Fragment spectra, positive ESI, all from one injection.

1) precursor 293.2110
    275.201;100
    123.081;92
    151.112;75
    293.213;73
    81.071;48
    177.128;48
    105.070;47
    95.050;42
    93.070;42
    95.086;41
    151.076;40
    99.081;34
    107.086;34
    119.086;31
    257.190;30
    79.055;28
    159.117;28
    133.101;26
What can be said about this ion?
The ion is C18H29O3+. Observed at 5.1 min.
Annotated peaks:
293.213 precursor
275.201 C18H27O2+
257.190 C18H25O+
177.128 C12H17O+
159.117 C12H15+
151.112 C10H15O+
151.076 C9H11O2+
133.101 C10H13+
123.081 C8H11O+
119.086 C9H11+
107.086 C8H11+
105.070 C8H9+
99.081 C6H11O+
95.086 C7H11+
95.050 C6H7O+
93.070 C7H9+
81.071 C6H9+
79.055 C6H7+

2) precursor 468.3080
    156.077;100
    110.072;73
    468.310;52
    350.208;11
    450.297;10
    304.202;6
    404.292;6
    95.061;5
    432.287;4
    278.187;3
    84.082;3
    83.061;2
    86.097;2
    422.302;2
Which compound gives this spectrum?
Ion C24H42N3O6+, likely [M+H]+ of C24H41N3O6; structure open. Likely class: Carboxylic acids and derivatives. Observed at 4.9 min.
Annotated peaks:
468.310 precursor
450.297 C24H40N3O5+
432.287 C24H38N3O4+
404.292 C23H38N3O3+
350.208 C18H28N3O4+
304.202 C17H26N3O2+
156.077 C6H10N3O2+
110.072 C5H8N3+
95.061 C5H7N2+

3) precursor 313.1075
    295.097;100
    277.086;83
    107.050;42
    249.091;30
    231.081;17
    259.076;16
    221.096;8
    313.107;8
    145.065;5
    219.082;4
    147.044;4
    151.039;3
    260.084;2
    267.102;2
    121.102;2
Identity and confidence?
The ion is C18H17O5+. Observed at 5.2 min.
Annotated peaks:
313.107 precursor
295.097 C18H15O4+
277.086 C18H13O3+
259.076 C18H11O2+
249.091 C17H13O2+
231.081 C17H11O+
221.096 C16H13O+
145.065 C10H9O+
107.050 C7H7O+

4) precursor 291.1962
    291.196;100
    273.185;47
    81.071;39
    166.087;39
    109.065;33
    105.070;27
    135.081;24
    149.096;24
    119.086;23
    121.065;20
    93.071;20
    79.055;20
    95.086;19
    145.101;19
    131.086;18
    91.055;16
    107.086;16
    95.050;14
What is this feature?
The ion is C18H27O3+. Observed at 5.0 min.
Annotated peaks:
291.196 precursor
273.185 C18H25O2+
149.096 C10H13O+
145.101 C11H13+
135.081 C9H11O+
131.086 C10H11+
121.065 C8H9O+
119.086 C9H11+
109.065 C7H9O+
107.086 C8H11+
105.070 C8H9+
95.086 C7H11+
95.050 C6H7O+
93.071 C7H9+
91.055 C7H7+
81.071 C6H9+
79.055 C6H7+

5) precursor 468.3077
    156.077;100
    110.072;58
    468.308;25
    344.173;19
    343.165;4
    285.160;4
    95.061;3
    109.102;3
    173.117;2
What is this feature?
Ion C24H42N3O6+, likely [M+H]+ of C24H41N3O6; structure open. Observed at 5.0 min.
Annotated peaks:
468.308 precursor
156.077 C6H10N3O2+
110.072 C5H8N3+

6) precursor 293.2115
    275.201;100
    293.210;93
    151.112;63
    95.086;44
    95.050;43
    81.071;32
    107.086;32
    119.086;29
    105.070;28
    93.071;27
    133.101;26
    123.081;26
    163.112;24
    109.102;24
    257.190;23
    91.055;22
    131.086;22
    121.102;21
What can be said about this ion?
No annotation. Observed at 5.2 min.

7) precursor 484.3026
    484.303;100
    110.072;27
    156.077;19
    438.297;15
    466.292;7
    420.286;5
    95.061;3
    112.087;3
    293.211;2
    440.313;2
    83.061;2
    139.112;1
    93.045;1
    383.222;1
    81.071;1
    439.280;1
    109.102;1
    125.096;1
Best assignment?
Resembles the [M+H]+ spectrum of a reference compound (CCCCCCCCCCCC(=O)NC(Cc1c[nH]cn1)C(=O)O, m/z 338.2438); the precursor differs by +C6H10O4. Formula C24H41N3O7, [M+H]+. The scaffold is a hypothesis. Observed at 5.0 min.
Annotated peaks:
484.303 precursor
466.292 C24H40N3O6+
438.297 C23H40N3O5+
156.077 C6H10N3O2+
112.087 C5H10N3+
110.072 C5H8N3+
109.102 C8H13+
95.061 C5H7N2+
93.045 C5H5N2+
83.061 C4H7N2+
81.071 C6H9+

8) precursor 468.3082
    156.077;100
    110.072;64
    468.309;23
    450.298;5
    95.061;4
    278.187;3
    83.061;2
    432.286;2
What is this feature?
Ion C24H42N3O6+, likely [M+H]+ of C24H41N3O6; structure open. Observed at 4.8 min.
Annotated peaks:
468.309 precursor
450.298 C24H40N3O5+
156.077 C6H10N3O2+
110.072 C5H8N3+

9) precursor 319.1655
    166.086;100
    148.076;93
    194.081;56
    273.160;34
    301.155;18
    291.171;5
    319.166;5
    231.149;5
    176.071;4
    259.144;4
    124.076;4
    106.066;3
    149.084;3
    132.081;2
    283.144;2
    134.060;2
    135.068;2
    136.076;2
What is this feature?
Ion C17H23N2O4+, likely [M+H]+ of C17H22N2O4; structure open. Observed at 5.0 min.
Annotated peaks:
319.166 precursor
301.155 C17H21N2O3+
291.171 C16H23N2O3+
273.160 C16H21N2O2+
231.149 C14H19N2O+
194.081 C10H12NO3+
176.071 C10H10NO2+
166.086 C9H12NO2+
148.076 C9H10NO+

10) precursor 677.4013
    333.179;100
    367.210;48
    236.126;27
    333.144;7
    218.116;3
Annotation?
Unassigned. Observed at 5.0 min.

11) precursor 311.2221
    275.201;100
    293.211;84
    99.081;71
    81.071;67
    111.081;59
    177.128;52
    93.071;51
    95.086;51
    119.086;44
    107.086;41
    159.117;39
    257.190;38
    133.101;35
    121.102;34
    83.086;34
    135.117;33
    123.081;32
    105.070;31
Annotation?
The ion is C18H31O4+. Observed at 5.1 min.
Annotated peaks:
293.211 C18H29O3+
275.201 C18H27O2+
257.190 C18H25O+
177.128 C12H17O+
159.117 C12H15+
135.117 C10H15+
133.101 C10H13+
123.081 C8H11O+
121.102 C9H13+
119.086 C9H11+
111.081 C7H11O+
107.086 C8H11+
105.070 C8H9+
99.081 C6H11O+
95.086 C7H11+
93.071 C7H9+
83.086 C6H11+
81.071 C6H9+

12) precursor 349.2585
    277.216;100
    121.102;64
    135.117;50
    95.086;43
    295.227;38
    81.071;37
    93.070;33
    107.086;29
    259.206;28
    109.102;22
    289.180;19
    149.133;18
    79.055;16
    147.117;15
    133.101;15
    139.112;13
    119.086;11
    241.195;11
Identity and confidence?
Ion C18H37O6+, likely [M+H]+ of C18H36O6; structure open. Likely class: Fatty Acyls. Observed at 5.1 min.
Annotated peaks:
295.227 C18H31O3+
277.216 C18H29O2+
259.206 C18H27O+
149.133 C11H17+
147.117 C11H15+
139.112 C9H15O+
135.117 C10H15+
133.101 C10H13+
121.102 C9H13+
119.086 C9H11+
109.102 C8H13+
107.086 C8H11+
95.086 C7H11+
93.070 C7H9+
81.071 C6H9+
79.055 C6H7+
Candidates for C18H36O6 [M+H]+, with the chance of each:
9,10,12,13-Tetrahydroxyoctadecanoic acid, CCCCCC(O)C(O)CC(O)C(O)CCCCCCCC(=O)O, p=0.19
O=C(O)CCCCCCCC(O)CCC(O)C(O)CCCCCO (in silico), p=0.05
none of these, p=0.76

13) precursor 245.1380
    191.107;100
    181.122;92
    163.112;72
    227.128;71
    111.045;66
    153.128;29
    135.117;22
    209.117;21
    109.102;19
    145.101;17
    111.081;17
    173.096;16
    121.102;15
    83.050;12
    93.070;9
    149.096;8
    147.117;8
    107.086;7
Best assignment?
Ion C12H21O5+, likely [M+H]+ of C12H20O5; structure open. Observed at 5.0 min.
Annotated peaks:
227.128 C12H19O4+
209.117 C12H17O3+
191.107 C12H15O2+
181.122 C11H17O2+
173.096 C12H13O+
163.112 C11H15O+
153.128 C10H17O+
149.096 C10H13O+
147.117 C11H15+
145.101 C11H13+
135.117 C10H15+
121.102 C9H13+
111.081 C7H11O+
111.045 C6H7O2+
109.102 C8H13+
107.086 C8H11+
93.070 C7H9+
83.050 C5H7O+
Candidates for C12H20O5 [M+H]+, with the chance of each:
4-Oxododecanedioic acid, O=C(O)CCCCCCCC(=O)CCC(=O)O, p=0.18
none of these, p=0.82

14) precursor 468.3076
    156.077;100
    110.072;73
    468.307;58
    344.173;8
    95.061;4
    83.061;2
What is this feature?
Ion C24H42N3O6+, likely [M+H]+ of C24H41N3O6; structure open. Likely class: Carboxylic acids and derivatives. Observed at 5.1 min.
Annotated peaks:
468.307 precursor
156.077 C6H10N3O2+
110.072 C5H8N3+

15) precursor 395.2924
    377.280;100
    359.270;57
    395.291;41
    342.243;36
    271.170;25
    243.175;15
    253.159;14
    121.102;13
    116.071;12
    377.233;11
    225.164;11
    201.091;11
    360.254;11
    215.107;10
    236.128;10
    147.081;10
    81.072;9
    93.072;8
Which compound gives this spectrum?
Ion C22H39N2O4+, likely [M+H]+ of C22H38N2O4; structure open. Observed at 4.9 min.
Annotated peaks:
395.291 precursor
377.280 C22H37N2O3+
360.254 C22H34NO3+
359.270 C22H35N2O2+
342.243 C22H32NO2+
236.128 C13H18NO3+
215.107 C14H15O2+
201.091 C13H13O2+
147.081 C10H11O+
121.102 C9H13+
116.071 C5H10NO2+

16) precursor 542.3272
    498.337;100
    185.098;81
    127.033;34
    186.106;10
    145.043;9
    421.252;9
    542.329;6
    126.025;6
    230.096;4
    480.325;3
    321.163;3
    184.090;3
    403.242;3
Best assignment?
No confident match or formula. Observed at 5.3 min.

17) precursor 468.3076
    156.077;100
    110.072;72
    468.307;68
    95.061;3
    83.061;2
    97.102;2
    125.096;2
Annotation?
The ion is C24H42N3O6+. Observed at 5.2 min.
Annotated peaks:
468.307 precursor
156.077 C6H10N3O2+
110.072 C5H8N3+

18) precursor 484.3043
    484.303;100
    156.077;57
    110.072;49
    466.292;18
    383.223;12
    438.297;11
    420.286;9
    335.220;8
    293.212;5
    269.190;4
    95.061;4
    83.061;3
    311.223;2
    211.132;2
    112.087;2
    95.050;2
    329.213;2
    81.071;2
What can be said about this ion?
Precursor ion composition C24H42N3O7+; no structure assigned. Observed at 5.2 min.
Annotated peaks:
484.303 precursor
466.292 C24H40N3O6+
438.297 C23H40N3O5+
420.286 C23H38N3O4+
383.223 C22H29N3O3+•
335.220 C15H31N2O6+
311.223 C18H31O4+
293.212 C18H29O3+
156.077 C6H10N3O2+
110.072 C5H8N3+
95.061 C5H7N2+
83.061 C4H7N2+

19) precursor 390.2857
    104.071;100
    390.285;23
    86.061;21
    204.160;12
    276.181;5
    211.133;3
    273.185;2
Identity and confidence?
Level 4: C20H39NO6 | [M+H]+. Observed at 5.2 min.
Annotated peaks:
390.285 precursor
276.181 C13H26NO5+
204.160 C10H22NO3+
104.071 C4H10NO2+
86.061 C4H8NO+

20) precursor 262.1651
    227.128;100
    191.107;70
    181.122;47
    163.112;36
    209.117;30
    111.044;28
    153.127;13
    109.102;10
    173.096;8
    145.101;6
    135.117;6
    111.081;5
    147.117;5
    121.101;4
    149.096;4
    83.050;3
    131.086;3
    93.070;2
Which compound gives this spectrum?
Ion C12H24NO5+, likely [M+NH4]+ of C12H20O5; structure open. Observed at 5.0 min.
Annotated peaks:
227.128 C12H19O4+
209.117 C12H17O3+
191.107 C12H15O2+
181.122 C11H17O2+
173.096 C12H13O+
163.112 C11H15O+
153.127 C10H17O+
147.117 C11H15+
145.101 C11H13+
135.117 C10H15+
111.081 C7H11O+
111.044 C6H7O2+
109.102 C8H13+
Candidates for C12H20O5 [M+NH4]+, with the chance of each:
4-Oxododecanedioic acid, O=C(O)CCCCCCCC(=O)CCC(=O)O, p=0.30
6-Oxododecanedioic acid, O=C(O)CCCCCC(=O)CCCCC(=O)O, p=0.04
none of these, p=0.66

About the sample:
Sample origin: Mus musculus
Instrument: Q Exactive
Preparation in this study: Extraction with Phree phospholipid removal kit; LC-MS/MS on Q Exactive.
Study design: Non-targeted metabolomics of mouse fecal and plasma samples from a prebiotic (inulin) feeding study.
Extract: Phree phospholipid removal kit
Material: feces
Treatment: inulin prebiotic
Data set: Plasma and Fecal Samples
Accession: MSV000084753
